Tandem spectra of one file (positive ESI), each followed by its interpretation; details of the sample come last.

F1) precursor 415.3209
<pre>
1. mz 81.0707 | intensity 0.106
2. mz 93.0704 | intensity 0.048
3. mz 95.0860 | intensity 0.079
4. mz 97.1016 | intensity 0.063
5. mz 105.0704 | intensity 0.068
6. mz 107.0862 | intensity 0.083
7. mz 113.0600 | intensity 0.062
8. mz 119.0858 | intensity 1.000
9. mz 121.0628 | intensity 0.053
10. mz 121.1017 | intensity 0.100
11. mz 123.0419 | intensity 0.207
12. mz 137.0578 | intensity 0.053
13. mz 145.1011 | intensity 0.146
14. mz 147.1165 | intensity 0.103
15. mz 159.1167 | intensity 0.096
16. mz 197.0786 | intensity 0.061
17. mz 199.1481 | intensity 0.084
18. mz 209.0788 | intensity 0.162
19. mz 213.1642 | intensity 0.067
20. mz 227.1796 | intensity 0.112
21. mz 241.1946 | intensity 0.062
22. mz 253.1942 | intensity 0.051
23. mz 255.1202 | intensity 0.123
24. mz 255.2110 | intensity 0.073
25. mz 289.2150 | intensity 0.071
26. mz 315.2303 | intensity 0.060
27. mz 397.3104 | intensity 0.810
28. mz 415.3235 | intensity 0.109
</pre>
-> The ion is C27H43O3+. Likely class: Steroids and steroid derivatives. Retention 349 s.
Structure candidates, most likely first: CC(CCCC(C)C1CCC2C3=CC=C4CC(O)CCC4(C)C3CCC21C)C(=O)O as [M+H]+ (0.07); trihydroxycholestanoic acid, CC(CCCC(C)C1CCC2C3C(O)CC4CC(O)CCC4(C)C3CC(O)C12C)C(=O)O as [M+H-2H2O]+ (0.05); something else (0.88)
Annotated peaks: 81.0707 C6H9+; 93.0704 C7H9+; 95.0860 C7H11+; 97.1016 C7H13+; 105.0704 C8H9+; 107.0862 C8H11+; 113.0600 C6H9O2+; 119.0858 C9H11+; 121.1017 C9H13+; 145.1011 C11H13+; 147.1165 C11H15+; 159.1167 C12H15+; 199.1481 C15H19+; 213.1642 C16H21+; 227.1796 C17H23+; 255.2110 C19H27+; 397.3104 C27H41O2+ (H2O lost); 415.3235 precursor

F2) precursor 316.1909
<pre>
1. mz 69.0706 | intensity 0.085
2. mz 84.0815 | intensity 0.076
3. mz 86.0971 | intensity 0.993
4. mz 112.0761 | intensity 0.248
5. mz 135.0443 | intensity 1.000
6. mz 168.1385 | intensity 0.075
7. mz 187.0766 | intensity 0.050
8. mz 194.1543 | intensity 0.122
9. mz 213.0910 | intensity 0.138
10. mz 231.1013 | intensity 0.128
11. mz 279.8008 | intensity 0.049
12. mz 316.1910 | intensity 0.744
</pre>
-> Level 3: C19H25NO3 | [M+H]+ | piperettine or isomer | O=C(CCCCC=Cc1ccc2c(c1)OCO2)N1CCCCC1. Retention 354 s.
Annotated peaks: 84.0815 C5H10N+; 86.0971 C5H12N+; 112.0761 C6H10NO+; 135.0443 C8H7O2+; 187.0766 C12H11O2+; 194.1543 C12H20NO+; 213.0910 C14H13O2+; 231.1013 C14H15O3+ (C5H11N lost); 316.1910 precursor

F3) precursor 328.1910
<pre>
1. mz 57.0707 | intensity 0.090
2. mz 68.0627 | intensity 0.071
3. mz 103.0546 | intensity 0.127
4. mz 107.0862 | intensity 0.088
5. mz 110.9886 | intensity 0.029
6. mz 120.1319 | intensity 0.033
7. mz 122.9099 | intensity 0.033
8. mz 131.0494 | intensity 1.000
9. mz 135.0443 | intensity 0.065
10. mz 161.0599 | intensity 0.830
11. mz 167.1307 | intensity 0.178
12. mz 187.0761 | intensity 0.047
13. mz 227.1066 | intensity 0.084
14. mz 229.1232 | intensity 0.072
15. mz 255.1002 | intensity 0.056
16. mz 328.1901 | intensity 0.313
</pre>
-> The ion is C20H26NO3+. Likely class: Benzodioxoles. Retention 363 s.
Annotated peaks: 57.0707 C4H9+; 103.0546 C8H7+; 107.0862 C8H11+; 131.0494 C9H7O+; 135.0443 C8H7O2+; 161.0599 C10H9O2+; 187.0761 C12H11O2+; 227.1066 C15H15O2+; 229.1232 C15H17O2+ (C5H9NO lost); 328.1901 precursor

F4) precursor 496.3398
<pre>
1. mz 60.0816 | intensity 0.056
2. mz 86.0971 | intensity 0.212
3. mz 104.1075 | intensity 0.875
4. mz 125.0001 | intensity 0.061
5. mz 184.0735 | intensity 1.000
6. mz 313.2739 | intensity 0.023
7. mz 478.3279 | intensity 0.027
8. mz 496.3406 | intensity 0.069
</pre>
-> LPC 16:0, C24H50NO7P, [M+H]+; lysophosphatidylcholine by its class-specific fragments. Retention 372 s.
Annotated peaks: 60.0816 C3H10N+; 86.0971 C5H12N+; 104.1075 C5H14NO+; 125.0001 C2H6O4P+; 184.0735 C5H15NO4P+; 496.3406 precursor

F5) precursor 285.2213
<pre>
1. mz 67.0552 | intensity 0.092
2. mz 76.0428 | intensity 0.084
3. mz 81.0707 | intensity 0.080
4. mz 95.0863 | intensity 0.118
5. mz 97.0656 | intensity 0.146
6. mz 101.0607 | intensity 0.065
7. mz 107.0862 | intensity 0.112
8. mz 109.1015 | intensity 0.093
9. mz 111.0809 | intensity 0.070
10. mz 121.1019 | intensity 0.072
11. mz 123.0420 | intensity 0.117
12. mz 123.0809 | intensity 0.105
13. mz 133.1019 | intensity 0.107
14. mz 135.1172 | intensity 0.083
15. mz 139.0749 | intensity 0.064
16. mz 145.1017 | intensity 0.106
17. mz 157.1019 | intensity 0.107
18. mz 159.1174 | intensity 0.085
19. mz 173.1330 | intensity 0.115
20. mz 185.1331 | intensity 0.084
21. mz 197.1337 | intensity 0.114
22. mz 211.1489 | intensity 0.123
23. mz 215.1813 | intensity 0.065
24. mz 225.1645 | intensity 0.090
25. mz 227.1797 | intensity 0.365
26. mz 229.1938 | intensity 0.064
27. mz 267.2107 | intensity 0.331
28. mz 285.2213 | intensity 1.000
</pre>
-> The ion is C20H29O+. Likely class: Steroids and steroid derivatives. Retention 372 s.
Annotated peaks: 67.0552 C5H7+; 81.0707 C6H9+; 95.0863 C7H11+; 97.0656 C6H9O+; 107.0862 C8H11+; 109.1015 C8H13+; 111.0809 C7H11O+; 121.1019 C9H13+; 123.0809 C8H11O+; 133.1019 C10H13+; 135.1172 C10H15+; 145.1017 C11H13+; 157.1019 C12H13+; 159.1174 C12H15+; 173.1330 C13H17+; 185.1331 C14H17+; 197.1337 C15H17+ (C5H12O lost); 211.1489 C16H19+ (C4H10O lost); 225.1645 C17H21+ (C3H8O lost); 227.1797 C17H23+ (C3H6O lost); 267.2107 C20H27+ (H2O lost); 285.2213 precursor

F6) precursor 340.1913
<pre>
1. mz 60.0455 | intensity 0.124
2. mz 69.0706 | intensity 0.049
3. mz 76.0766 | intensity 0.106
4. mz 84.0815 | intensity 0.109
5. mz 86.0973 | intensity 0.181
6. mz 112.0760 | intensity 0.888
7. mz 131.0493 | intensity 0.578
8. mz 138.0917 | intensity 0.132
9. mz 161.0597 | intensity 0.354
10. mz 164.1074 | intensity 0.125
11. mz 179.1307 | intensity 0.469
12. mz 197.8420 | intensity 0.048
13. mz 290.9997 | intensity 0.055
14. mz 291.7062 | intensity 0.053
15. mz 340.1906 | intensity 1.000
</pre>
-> The ion is C21H26NO3+. Likely class: Benzodioxoles. Retention 376 s.
Annotated peaks: 60.0455 C2H6NO+; 69.0706 C5H9+; 76.0766 C3H10NO+; 84.0815 C5H10N+; 86.0973 C5H12N+; 112.0760 C6H10NO+; 131.0493 C9H7O+; 138.0917 C8H12NO+; 161.0597 C10H9O2+; 164.1074 C10H14NO+; 179.1307 C11H17NO+•; 340.1906 precursor

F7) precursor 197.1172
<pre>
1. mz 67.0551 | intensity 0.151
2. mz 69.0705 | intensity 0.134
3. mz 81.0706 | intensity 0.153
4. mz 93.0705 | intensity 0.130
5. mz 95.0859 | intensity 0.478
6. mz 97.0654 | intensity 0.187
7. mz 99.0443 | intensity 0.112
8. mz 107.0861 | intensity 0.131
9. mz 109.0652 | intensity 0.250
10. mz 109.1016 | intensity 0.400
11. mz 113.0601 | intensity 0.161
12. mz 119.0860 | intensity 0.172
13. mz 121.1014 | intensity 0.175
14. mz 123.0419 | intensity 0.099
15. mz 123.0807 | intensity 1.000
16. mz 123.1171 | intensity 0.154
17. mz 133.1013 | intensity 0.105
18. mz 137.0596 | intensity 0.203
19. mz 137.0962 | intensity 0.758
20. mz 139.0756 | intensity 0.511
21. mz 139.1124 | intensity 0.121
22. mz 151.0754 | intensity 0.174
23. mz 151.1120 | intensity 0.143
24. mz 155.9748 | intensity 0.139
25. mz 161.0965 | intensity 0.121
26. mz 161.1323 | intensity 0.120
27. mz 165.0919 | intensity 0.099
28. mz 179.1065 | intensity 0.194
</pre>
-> The ion is C11H17O3+. Retention 382 s.
Annotated peaks: 67.0551 C5H7+; 69.0705 C5H9+; 81.0706 C6H9+; 93.0705 C7H9+; 95.0859 C7H11+; 97.0654 C6H9O+; 99.0443 C5H7O2+ (C6H10O lost); 107.0861 C8H11+ (C3H6O3 lost); 109.0652 C7H9O+ (C4H8O2 lost); 109.1016 C8H13+ (C3H4O3 lost); 113.0601 C6H9O2+ (C5H8O lost); 119.0860 C9H11+ (C2H6O3 lost); 121.1014 C9H13+ (C2H4O3 lost); 123.0807 C8H11O+ (C3H6O2 lost); 123.1171 C9H15+ (C2H2O3 lost); 133.1013 C10H13+ (CH2O2 + H2O lost); 137.0596 C8H9O2+ (C3H8O lost); 137.0962 C9H13O+ (C2H4O2 lost); 139.0756 C8H11O2+ (C3H6O lost); 139.1124 C9H15O+ (C2H2O2 lost); 151.0754 C9H11O2+ (C2H6O lost); 151.1120 C10H15O+ (CH2O2 lost); 161.0965 C11H13O+ (2 H2O lost); 165.0919 C10H13O2+ (CH4O lost); 179.1065 C11H15O2+ (H2O lost)

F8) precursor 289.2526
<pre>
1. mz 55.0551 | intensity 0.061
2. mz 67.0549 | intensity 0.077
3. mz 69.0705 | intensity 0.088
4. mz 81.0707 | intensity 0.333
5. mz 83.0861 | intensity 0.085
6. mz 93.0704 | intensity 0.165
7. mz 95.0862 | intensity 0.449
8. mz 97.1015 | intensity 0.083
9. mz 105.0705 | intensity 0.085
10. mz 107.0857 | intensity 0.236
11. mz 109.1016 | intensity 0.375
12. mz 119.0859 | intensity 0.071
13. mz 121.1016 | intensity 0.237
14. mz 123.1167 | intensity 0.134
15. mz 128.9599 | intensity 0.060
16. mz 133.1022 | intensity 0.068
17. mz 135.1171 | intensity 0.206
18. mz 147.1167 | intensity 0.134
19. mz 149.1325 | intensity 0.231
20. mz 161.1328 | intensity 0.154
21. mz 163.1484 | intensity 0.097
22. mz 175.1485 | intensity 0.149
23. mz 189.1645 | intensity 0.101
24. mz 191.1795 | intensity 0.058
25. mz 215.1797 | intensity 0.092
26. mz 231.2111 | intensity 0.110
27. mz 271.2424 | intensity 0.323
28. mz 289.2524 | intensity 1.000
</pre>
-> The ion is C20H33O+. Retention 382 s.
Annotated peaks: 55.0551 C4H7+; 67.0549 C5H7+; 69.0705 C5H9+; 81.0707 C6H9+; 83.0861 C6H11+; 93.0704 C7H9+; 95.0862 C7H11+; 97.1015 C7H13+; 105.0705 C8H9+; 107.0857 C8H11+; 109.1016 C8H13+; 119.0859 C9H11+; 121.1016 C9H13+; 123.1167 C9H15+; 133.1022 C10H13+; 135.1171 C10H15+; 147.1167 C11H15+; 149.1325 C11H17+; 161.1328 C12H17+; 163.1484 C12H19+; 175.1485 C13H19+; 189.1645 C14H21+; 191.1795 C14H23+ (C6H10O lost); 215.1797 C16H23+ (C4H10O lost); 231.2111 C17H27+ (C3H6O lost); 271.2424 C20H31+ (H2O lost); 289.2524 precursor

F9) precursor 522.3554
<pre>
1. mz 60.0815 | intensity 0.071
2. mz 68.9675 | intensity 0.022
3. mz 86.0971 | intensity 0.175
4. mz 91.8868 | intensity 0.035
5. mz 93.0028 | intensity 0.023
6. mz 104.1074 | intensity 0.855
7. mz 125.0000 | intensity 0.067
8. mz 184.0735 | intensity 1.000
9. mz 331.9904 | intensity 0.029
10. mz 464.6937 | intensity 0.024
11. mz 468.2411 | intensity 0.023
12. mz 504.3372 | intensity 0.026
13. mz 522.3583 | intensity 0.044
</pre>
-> lysophosphatidylcholine; LPC 18:1; C26H52NO7P; [M+H]+. Retention 382 s.
Annotated peaks: 60.0815 C3H10N+; 86.0971 C5H12N+; 104.1074 C5H14NO+; 125.0000 C2H6O4P+; 184.0735 C5H15NO4P+; 522.3583 precursor

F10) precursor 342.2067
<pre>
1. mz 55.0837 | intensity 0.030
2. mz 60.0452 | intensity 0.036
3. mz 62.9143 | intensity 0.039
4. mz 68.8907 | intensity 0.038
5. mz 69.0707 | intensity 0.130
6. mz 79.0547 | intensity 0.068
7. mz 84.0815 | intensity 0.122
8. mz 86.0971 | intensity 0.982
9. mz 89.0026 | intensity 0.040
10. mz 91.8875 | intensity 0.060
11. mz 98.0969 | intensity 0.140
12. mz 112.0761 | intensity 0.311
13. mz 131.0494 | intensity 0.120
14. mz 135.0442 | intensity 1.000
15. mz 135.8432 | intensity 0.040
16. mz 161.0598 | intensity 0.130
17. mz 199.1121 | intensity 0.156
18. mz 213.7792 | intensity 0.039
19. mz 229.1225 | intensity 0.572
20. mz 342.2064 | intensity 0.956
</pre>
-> [M+H]+, C21H27NO3, O=C(C=CCCCCC=Cc1ccc2c(c1)OCO2)N1CCCCC1, Pipernonaline [level 2]. (Organoheterocyclic compounds / Benzodioxoles). Retention 384 s.
Annotated peaks: 69.0707 C5H9+; 79.0547 C6H7+; 84.0815 C5H10N+ tetrahydropyridinium (piperidine type); 86.0971 C5H12N+ (*N1CCCCC1); 98.0969 C6H12N+; 112.0761 C6H10NO+ (*C(=O)N1CCCCC1); 131.0494 C9H7O+; 135.0442 C8H7O2+; 161.0598 C10H9O2+ (*CC=Cc1ccc2c(c1)OCO2); 199.1121 C14H15O+; 229.1225 C15H17O2+ (*C=CCCCCC=Cc1ccc2c(c1)OCO2); 342.2064 precursor

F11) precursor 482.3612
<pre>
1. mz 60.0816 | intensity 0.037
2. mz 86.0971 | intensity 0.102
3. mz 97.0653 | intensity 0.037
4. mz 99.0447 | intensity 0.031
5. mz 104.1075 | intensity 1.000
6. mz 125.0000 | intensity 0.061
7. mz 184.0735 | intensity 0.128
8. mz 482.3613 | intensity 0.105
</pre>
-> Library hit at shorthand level: LPC O-16:0 | C24H52NO6P | [M+H]+. Retention 385 s.
Annotated peaks: 60.0816 C3H10N+; 86.0971 C5H12N+; 104.1075 C5H14NO+; 125.0000 C2H6O4P+; 184.0735 C5H15NO4P+; 482.3613 precursor

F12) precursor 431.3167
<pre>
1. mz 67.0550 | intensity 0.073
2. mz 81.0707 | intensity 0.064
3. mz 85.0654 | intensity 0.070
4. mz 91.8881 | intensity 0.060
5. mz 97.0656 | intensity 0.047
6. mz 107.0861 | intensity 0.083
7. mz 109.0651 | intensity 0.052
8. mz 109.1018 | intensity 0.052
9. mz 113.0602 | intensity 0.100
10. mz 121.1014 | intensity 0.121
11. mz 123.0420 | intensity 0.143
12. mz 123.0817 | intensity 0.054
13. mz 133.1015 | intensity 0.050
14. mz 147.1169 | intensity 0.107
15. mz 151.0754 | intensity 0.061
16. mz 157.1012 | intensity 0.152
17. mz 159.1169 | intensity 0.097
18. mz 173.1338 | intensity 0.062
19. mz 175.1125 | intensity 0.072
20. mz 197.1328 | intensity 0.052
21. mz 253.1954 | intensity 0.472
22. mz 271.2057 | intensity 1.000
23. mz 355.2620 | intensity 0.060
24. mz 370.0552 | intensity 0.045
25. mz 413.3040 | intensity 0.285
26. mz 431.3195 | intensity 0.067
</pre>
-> C27H43O4+; most likely C27H42O4 as [M+H]+. No structure assigned. Likely class: Steroids and steroid derivatives. Retention 387 s.
Annotated peaks: 67.0550 C5H7+; 81.0707 C6H9+; 85.0654 C5H9O+; 97.0656 C6H9O+; 107.0861 C8H11+; 109.0651 C7H9O+; 109.1018 C8H13+; 113.0602 C6H9O2+; 121.1014 C9H13+; 123.0817 C8H11O+; 133.1015 C10H13+; 147.1169 C11H15+; 151.0754 C9H11O2+; 157.1012 C12H13+; 159.1169 C12H15+; 173.1338 C13H17+; 175.1125 C12H15O+; 197.1328 C15H17+; 253.1954 C19H25+; 271.2057 C19H27O+; 431.3195 precursor

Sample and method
Sample origin: Homo sapiens
Mass spectrometer: Q Exactive
Preparation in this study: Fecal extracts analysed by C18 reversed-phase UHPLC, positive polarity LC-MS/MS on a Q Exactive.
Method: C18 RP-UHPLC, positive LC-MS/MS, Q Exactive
Material: feces
Time: day 01
Dataset: SEED - Hyperbaric Follow-Up Nov 2020
